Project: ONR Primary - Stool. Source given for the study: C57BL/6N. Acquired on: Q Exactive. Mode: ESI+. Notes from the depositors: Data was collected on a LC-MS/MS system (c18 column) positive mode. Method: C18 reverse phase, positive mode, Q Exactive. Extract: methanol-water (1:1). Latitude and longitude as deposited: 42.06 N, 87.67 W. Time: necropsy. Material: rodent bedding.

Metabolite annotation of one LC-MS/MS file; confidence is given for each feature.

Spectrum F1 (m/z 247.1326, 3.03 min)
**strong, over 50%** 107.0855 [C8H11+], 247.1326 [C15H19O3+ (precursor)], 229.1223 [C15H17O2+ (loss of H2O)]
**medium, 15 to 50%** 183.1169 [C14H15+ (loss of CH2O2 + H2O)], 201.1273 [C14H17O+ (loss of CH2O2)], 131.0853 [C10H11+], 187.1113 [C13H15O+ (loss of C2H4O2)]
**weak, up to 15%** 187.0753 [C12H11O2+ (loss of C3H8O)], 159.0805 [C11H11O+ (loss of C4H8O2)], 79.0545 [C6H7+], 159.1170 [C12H15+ (loss of C3H4O3)], 91.0542 [C7H7+], 173.0602 [C11H9O2+ (loss of C4H10O)], 143.0858 [C11H11+], 173.1330 [C13H17+ (loss of C2H2O3)], 157.1015 [C12H13+ (loss of C3H6O3)], 145.0643 [C10H9O+], 217.0857, 105.0698 [C8H9+], 191.1063 [C12H15O2+ (loss of C3H4O)], 215.0694, 141.0545, 129.0700 [C10H9+], 95.0854 [C7H11+], 117.0697 [C9H9+], 189.0906 [C12H13O2+ (loss of C3H6O)], 177.0540, 155.0855 [C12H11+ (loss of C3H8O3)], 123.0442, 185.1323 [C14H17+ (loss of CH2O3)], 191.0695, 109.1012 [C8H13+], 135.0439 [C8H7O2+], 67.0545 [C5H7+], 145.1011 [C11H13+], 230.1261
Assignment: Level 3: related to the [M+H]+ ion of parthenolide, C=C1C(=O)OC2C1CCC(C)=CCCC1(C)OC21, with -H2 (-2.0157 Da). Formula C15H18O3, [M+H]+. Treat the relationship as a lead only.

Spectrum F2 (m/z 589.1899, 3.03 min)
**strong, over 50%** 589.1890 [C27H34NaO13+ (precursor)]
**medium, 15 to 50%** 205.0471 [C9H10NaO4+], 250.0808 [C11H15NaO5+•], 361.0894 [C16H18NaO8+], 251.0886 [C11H16NaO5+]
**weak, up to 15%** 177.0544 [C10H9O3+], 151.0388 [C8H7O3+], 235.0576 [C10H12NaO5+], 167.0316 [C6H8NaO4+], 145.0281 [C9H5O2+], 91.9127
Assignment: Likely formula C27H34O13 ([M+Na]+, ion C27H34NaO13+). (p = 0.99).
Chance of each structure for C27H34O13 [M+Na]+: 0.14 COc1cc(C=CC(=O)OCC2OC(Oc3c(OC)cc(CC(O)CO)cc3OC)C(O)C(O)C2O)ccc1O (in silico) | 0.86 other

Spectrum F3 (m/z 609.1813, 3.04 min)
**strong, over 50%** 343.0810 [C18H15O7+], 411.1076 [C22H19O8+], 367.0814 [C20H15O7+], 313.0702 [C17H13O6+]
**medium, 15 to 50%** 393.0971, 85.0284 [C4H5O2+], 429.1187 [C22H21O9+], 71.0493 [C4H7O+]
**weak, up to 15%** 89.0598, 339.0875, 344.0853, 397.0923 [C21H17O8+], 445.1127 [C22H21O10+], 365.1033, 409.0887, 69.0339, 427.1010 [C22H19O9+], 463.1222 [C22H23O11+], 325.0685, 412.1109, 301.0700 [C16H13O6+], 133.0857, 447.1286 [C22H23O10+], 314.0735, 368.0834, 394.0983, 151.0391 [C8H7O3+], 328.0573, 378.0736
Assignment: Level 3: related to the [M+H-H2O]+ ion of Neoeriocitrin, CC1OC(OC2C(Oc3cc(O)c4c(c3)OC(c3ccc(O)c(O)c3)CC4=O)OC(CO)C(O)C2O)C(O)C(O)C1O, with +CH2O (+30.0106 Da). That gives C28H33O15+. The formula is firmer than the structure.

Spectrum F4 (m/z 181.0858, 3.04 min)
**strong, over 50%** 121.0648 [C8H9O+ (loss of C2H4O2)], 149.0597 [C9H9O2+ (loss of CH4O)], 93.0699 [C7H9+ (loss of C3H4O3)]
**medium, 15 to 50%** 181.0859 [C10H13O3+ (precursor)], 91.0542 [C7H7+ (loss of C3H6O3)], 163.0390, 103.0542 [C8H7+ (loss of C2H6O3)], 65.0389 [C5H5+], 93.0335 [C6H5O+ (loss of C4H8O2)]
**weak, up to 15%** 139.0390 [C7H7O3+ (loss of C3H6)], 142.0262, 152.1064, 85.0284 [C4H5O2+ (loss of C6H8O)], 56.9652, 153.0909 [C9H13O2+ (loss of CO)], 53.0391 [C4H5+], 95.0491 [C6H7O+ (loss of C4H6O2)], 125.0599 [C7H9O2+ (loss of C3H4O)], 55.0183 [C3H3O+], 110.0365, 140.0681, 106.0411, 111.0441 [C6H7O2+ (loss of C4H6O)], 137.0596 [C8H9O2+ (loss of C2H4O)], 116.9719, 163.0756 [C10H11O2+ (loss of H2O)], 171.0650, 135.0441 [C8H7O2+ (loss of C2H6O)], 166.0624, 145.0283, 67.0545 [C5H7+], 135.0804 [C9H11O+ (loss of CH2O2)], 107.0490 [C7H7O+ (loss of C3H6O2)], 97.0283 [C5H5O2+ (loss of C5H8O)], 138.0309, 97.0647 [C6H9O+ (loss of C4H4O2)]
Assignment: Ion formula C10H13O3+; adduct and structure open. (p = 1.00)

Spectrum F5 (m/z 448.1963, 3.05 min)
**strong, over 50%** 207.0652 [C11H11O4+]
**medium, 15 to 50%** 119.0491 [C8H7O+], 179.0703 [C10H11O3+]
**weak, up to 15%** 147.0439 [C9H7O2+], 151.0751 [C9H11O2+], 137.0596 [C8H9O2+], 91.0543 [C7H7+], 162.0673, 208.0685, 180.0783
Assignment: Ion formula C23H30NO8+; adduct and structure open. (p = 0.95)

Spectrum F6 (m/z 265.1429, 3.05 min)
**strong, over 50%** 265.1428 [C15H21O4+ (precursor)], 177.0546 [C10H9O3+ (loss of C5H12O)]
**medium, 15 to 50%** 247.1326 [C15H19O3+ (loss of H2O)], 143.0856 [C11H11+], 229.1223 [C15H17O2+ (loss of 2 H2O)], 135.0440 [C8H7O2+], 91.0543 [C7H7+], 157.1014 [C12H13+], 183.1168 [C14H15+ (loss of CH6O4)], 95.0856 [C7H11+], 129.0700 [C10H9+], 105.0699 [C8H9+], 149.0596 [C9H9O2+], 79.0544 [C6H7+], 107.0855 [C8H11+], 201.1267 [C14H17O+ (loss of CH2O2 + H2O)], 117.0697 [C9H9+], 203.1066 [C13H15O2+ (loss of C2H6O2)], 131.0853 [C10H11+], 119.0855 [C9H11+], 145.0290 [C9H5O2+]
**weak, up to 15%** 173.1328 [C13H17+ (loss of C2H4O4)], 81.0700 [C6H9+], 187.0758 [C12H11O2+ (loss of C3H10O2)], 123.0442 [C7H7O2+], 145.1008 [C11H13+], 187.1116 [C13H15O+ (loss of C2H6O3)], 159.1164 [C12H15+], 191.0699 [C11H11O3+ (loss of C4H10O)], 211.1114 [C15H15O+ (loss of 3 H2O)], 173.0594, 105.0332 [C7H5O+], 163.0753 [C10H11O2+], 121.0282 [C7H5O2+], 145.0646 [C10H9O+], 128.0619 [C10H8+•]
Assignment: Ion formula C15H21O4+; adduct and structure open. (p = 1.00)

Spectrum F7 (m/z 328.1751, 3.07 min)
**strong, over 50%** 165.0909 [C10H13O2+], 328.1754 [C16H26NO6+ (precursor)], 95.0855 [C7H11+], 137.0960 [C9H13O+]
**medium, 15 to 50%** 146.0814 [C6H12NO3+], 109.1013 [C8H13+], 137.0597 [C8H9O2+], 301.1063, 292.1541 [C16H22NO4+ (loss of 2 H2O)], 155.1061 [C9H15O2+], 241.0858, 310.1653 [C16H24NO5+ (loss of H2O)]
**weak, up to 15%** 269.0789, 151.0391 [C8H7O3+], 119.0853 [C9H11+], 286.0831, 147.0797 [C10H11O+], 175.0749 [C11H11O2+], 69.0337 [C4H5O+], 128.0702 [C6H10NO2+], 283.0959, 285.0748, 309.0747, 113.0597 [C6H9O2+], 93.0700 [C7H9+], 109.0648 [C7H9O+], 223.0745, 81.0703 [C6H9+], 129.0543 [C6H9O3+], 279.1006, 251.0696, 249.0890, 266.0894, 226.0630, 282.1668, 121.0641 [C8H9O+]
Assignment: Likely formula C16H25NO6 ([M+H]+, ion C16H26NO6+). (p = 0.83).
Chance of each structure for C16H25NO6 [M+H]+: 0.22 O=C(O)CC1(CC(=O)NC2COC3C(O)COC23)CCCCC1 (in silico) | 0.78 other

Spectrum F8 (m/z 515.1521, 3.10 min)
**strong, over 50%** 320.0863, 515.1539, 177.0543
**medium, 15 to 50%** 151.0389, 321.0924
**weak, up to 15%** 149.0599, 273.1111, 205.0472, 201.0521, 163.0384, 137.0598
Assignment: No confident match or formula.

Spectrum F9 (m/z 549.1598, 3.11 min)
**strong, over 50%** 495.1278 [C26H23O10+ (loss of 3 H2O)], 337.0699 [C19H13O6+], 379.0810, 405.0965 [C23H17O7+], 69.0337 [C4H5O+], 423.1067 [C23H19O8+], 307.0593 [C18H11O5+], 513.1387 [C26H25O11+ (loss of 2 H2O)]
**medium, 15 to 50%** 477.1173 [C26H21O9+ (loss of H8O4)], 459.1066 [C26H19O8+ (loss of H10O5)], 387.0860 [C23H15O6+], 349.0706, 469.1124 [C24H21O10+ (loss of C2H8O3)], 325.0699 [C18H13O6+], 375.0854, 451.1013 [C24H19O9+ (loss of C2H10O4)], 433.0908 [C24H17O8+], 409.0918, 427.1021 [C22H19O9+], 295.0594 [C17H11O5+], 391.0803, 363.0862, 429.0973 [C25H17O7+], 447.1072 [C25H19O8+], 445.1119 [C22H21O10+], 321.0755 [C19H13O5+], 351.0857 [C20H15O6+], 121.0282 [C7H5O2+], 397.0901 [C21H17O8+], 393.0971, 355.0814 [C19H15O7+], 441.1150
**weak, up to 15%** 496.1318, 377.1021, 294.0515 [C17H10O5+•], 417.0975 [C24H17O7+]
Assignment: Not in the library, but it fragments like Isoviolanthin (CC1OC(c2c(O)c(C3OC(CO)C(O)C(O)C3O)c3oc(-c4ccc(O)cc4)cc(=O)c3c2O)C(O)C(O)C1O) offset by -30.0106 = -CH2O. That gives C26H28O13 ([M+H]+). Treat the relationship as a lead only.

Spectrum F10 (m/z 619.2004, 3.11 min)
**strong, over 50%** 201.0367 [C6H10NaO6+], 619.1986 [C28H36NaO14+ (precursor)], 185.0420 [C6H10NaO5+]
**medium, 15 to 50%** 232.0703 [C11H13NaO4+•], 177.0543 [C10H9O3+], 231.0622 [C11H12NaO4+], 113.0207 [C3H6NaO3+], 249.0727 [C11H14NaO5+], 178.0576, 205.0470 [C9H10NaO4+], 95.0104 [C3H4NaO2+], 409.1100 [C17H22NaO10+]
**weak, up to 15%** 83.0102 [C2H4NaO2+], 395.1300 [C17H24NaO9+], 381.1148 [C16H22NaO9+], 457.1453 [C22H26NaO9+], 230.0538 [C11H11NaO4+•], 393.1147 [C17H22NaO9+], 145.0286 [C9H5O2+], 247.0565 [C11H12NaO5+], 157.0470 [C5H10NaO4+], 96.0179, 233.0769, 280.1706, 217.0482, 305.0616, 112.0126
Assignment: Likely formula C28H36O14 ([M+Na]+, ion C28H36NaO14+). (p = 0.95)

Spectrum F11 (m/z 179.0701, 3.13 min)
**strong, over 50%** 147.0439 [C9H7O2+ coumaroyl acylium], 161.0596 [C10H9O2+ (loss of H2O)]
**medium, 15 to 50%** 179.0702 [C10H11O3+ (precursor)], 119.0491 [C8H7O+ (loss of C2H4O2)], 55.0183 [C3H3O+], 133.0647 [C9H9O+ (loss of CH2O2)], 105.0698 [C8H9+ (loss of C2H2O3)]
**weak, up to 15%** 91.0542 [C7H7+ benzyl/tropylium], 148.0471, 146.0364
Assignment: [M+H]+ of Coniferyl aldehyde (C10H10O3); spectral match. COc1cc(C=CC=O)ccc1O

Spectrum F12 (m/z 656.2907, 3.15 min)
**strong, over 50%** 85.0285 [C4H5O2+], 189.0909 [C12H13O2+], 207.1016 [C12H15O3+], 71.0494 [C4H7O+]
**medium, 15 to 50%** 129.0547 [C6H9O3+], 137.0594 [C8H9O2+], 205.0468, 177.0549 [C10H9O3+]
**weak, up to 15%** 331.0813 [C17H15O7+], 83.0493 [C5H7O+], 332.0833, 57.0338 [C3H5O+], 157.0643 [C11H9O+], 147.0650 [C6H11O4+], 190.0936, 151.0387 [C8H7O3+], 200.1236, 129.0693 [C10H9+], 147.0440 [C9H7O2+], 385.3445, 187.0750 [C12H11O2+], 177.0896, 151.9596, 484.7661, 186.9659, 115.0869
Assignment: Likely formula C31H42O14 ([M+NH4]+, ion C31H46NO14+). (p = 0.98)

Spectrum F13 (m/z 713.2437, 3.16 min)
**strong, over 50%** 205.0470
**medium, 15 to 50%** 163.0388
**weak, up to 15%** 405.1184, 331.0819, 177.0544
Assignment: No annotation.

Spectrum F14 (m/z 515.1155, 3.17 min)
**strong, over 50%** 515.1149 [C23H24NaO12+ (precursor)], 353.0632 [C17H14NaO7+]
**medium, 15 to 50%** 185.0419 [C6H10NaO5+], 177.0545 [C10H9O3+]
**weak, up to 15%** 145.0288 [C9H5O2+], 354.0658, 127.0866, 351.0857 [C20H15O6+], 159.0415 [C8H8NaO2+]
Assignment: Likely formula C23H24O12 ([M+Na]+, ion C23H24NaO12+). (p = 0.94)

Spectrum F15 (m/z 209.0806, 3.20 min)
**strong, over 50%** 177.0544 [C10H9O3+ feruloyl acylium], 55.0183 [C3H3O+], 209.0806 [C11H13O4+ (precursor)], 149.0596 [C9H9O2+ (loss of C2H4O2)], 191.0700 [C11H11O3+ (loss of H2O)]
**medium, 15 to 50%** 145.0282 [C9H5O2+ (loss of C2H8O2)], 121.0646 [C8H9O+ (loss of C3H4O3)], 103.0541 [C8H7+], 131.0490 [C9H7O+ (loss of C2H6O3)], 153.0544 [C8H9O3+ (loss of C3H4O)], 181.0856
**weak, up to 15%** 163.0752, 93.0698 [C7H9+], 117.0334 [C8H5O+ (loss of C3H8O3)], 107.0490 [C7H7O+], 91.0541 [C7H7+ benzyl/tropylium], 148.0518, 147.0439 [C9H7O2+ coumaroyl acylium], 163.0389, 166.0622, 176.0468, 178.0581, 119.0490 [C8H7O+ (loss of C3H6O3)], 194.0569, 125.0597, 134.0360, 181.0498
Assignment: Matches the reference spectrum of Sinapaldehyde. Formula C11H12O4, ion [M+H]+, structure c1(OC)cc(C=CC=O)cc(OC)c1O.

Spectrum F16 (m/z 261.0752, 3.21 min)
**strong, over 50%** 261.0754 [C14H13O5+ (precursor)], 217.0859 [C13H13O3+ (loss of CO2)]
**medium, 15 to 50%** 157.0648 [C11H9O+], 229.0492 [C13H9O4+ (loss of CH4O)], 228.0417 [C13H8O4+•], 201.0543 [C12H9O3+ (loss of C2H4O2)]
**weak, up to 15%** 246.0514 [C13H10O5+•], 173.0591 [C11H9O2+ (loss of C3H4O3)], 171.0443 [C11H7O2+ (loss of C3H6O3)], 156.0565 [C11H8O+•], 200.0460 [C12H8O3+•], 185.0597 [C12H9O2+ (loss of C2H4O3)], 202.0614, 145.0647 [C10H9O+], 199.0389 [C12H7O3+ (loss of C2H6O2)], 218.0898, 231.0656 [C13H11O4+ (loss of CH2O)], 147.0443 [C9H7O2+]
Assignment: Likely formula C14H12O5 ([M+H]+, ion C14H13O5+). (p = 0.96).
Chance of each structure for C14H12O5 [M+H]+: 0.14 COc1cc2cc3c(cc2c(OC)c1O)COC3=O | 0.86 other

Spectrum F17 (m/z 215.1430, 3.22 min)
**strong, over 50%** 215.1430 [C15H19O+ (precursor)]
**medium, 15 to 50%** 197.1323 [C15H17+ (loss of H2O)], 121.0647 [C8H9O+ (loss of C7H10)], 185.1324 [C14H17+ (loss of CH2O)], 145.1011 [C11H13+ (loss of C4H6O)], 143.0855 [C11H11+ (loss of C4H8O)], 159.0804 [C11H11O+ (loss of C4H8)]
**weak, up to 15%** 91.0541 [C7H7+], 173.1323 [C13H17+ (loss of C2H2O)], 157.1013 [C12H13+ (loss of C3H6O)], 155.0854 [C12H11+ (loss of C3H8O)], 129.0697 [C10H9+ (loss of C5H10O)], 105.0699 [C8H9+], 171.1167 [C13H15+ (loss of C2H4O)], 131.0854 [C10H11+ (loss of C5H8O)], 107.0854 [C8H11+], 93.0698 [C7H9+], 147.0803 [C10H11O+ (loss of C5H8)], 187.1478 [C14H19+ (loss of CO)], 135.0803 [C9H11O+ (loss of C6H8)], 69.0702 [C5H9+], 169.1008 [C13H13+ (loss of C2H6O)], 173.0960 [C12H13O+ (loss of C3H6)], 182.1087 [C14H14+•], 159.1168 [C12H15+ (loss of C3H4O)], 119.0856 [C9H11+ (loss of C6H8O)], 117.0698 [C9H9+ (loss of C6H10O)], 141.0697 [C11H9+ (loss of C4H10O)], 133.1012 [C10H13+ (loss of C5H6O)], 81.0701 [C6H9+], 145.0646 [C10H9O+ (loss of C5H10)], 107.0491 [C7H7O+], 187.1114 [C13H15O+ (loss of C2H4)], 95.0855 [C7H11+], 156.0931, 79.0543 [C6H7+]
Assignment: Ion formula C15H19O+; adduct and structure open. Class: Prenol lipids. (p = 1.00)

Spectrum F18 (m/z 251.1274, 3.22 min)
**strong, over 50%** 251.1275 [C14H19O4+ (precursor)], 205.1222 [C13H17O2+ (loss of CH2O2)]
**medium, 15 to 50%** 233.1171 [C14H17O3+ (loss of H2O)]
**weak, up to 15%** 159.1169 [C12H15+ (loss of C2H4O4)], 223.1326 [C13H19O3+ (loss of CO)], 153.0544 [C8H9O3+ (loss of C6H10O)], 177.1269 [C12H17O+ (loss of C2H2O3)], 187.1115 [C13H15O+ (loss of CH2O2 + H2O)], 206.1255, 177.0545 [C10H9O3+ (loss of C4H10O)], 119.0854 [C9H11+], 163.1118 [C11H15O+ (loss of C3H4O3)], 149.0599 [C9H9O2+], 95.0856 [C7H11+], 93.0698 [C7H9+]
Assignment: Likely formula C14H18O4 ([M+H]+, ion C14H19O4+). (p = 0.91).
Chance of each structure for C14H18O4 [M+H]+: 0.46 Trolox, Cc1c(C)c2c(c(C)c1O)CCC(C)(C(=O)O)O2 | 0.04 CC1(C)CC2(C)C(=O)OC3OC(=O)C4CCC1C342 | 0.50 other
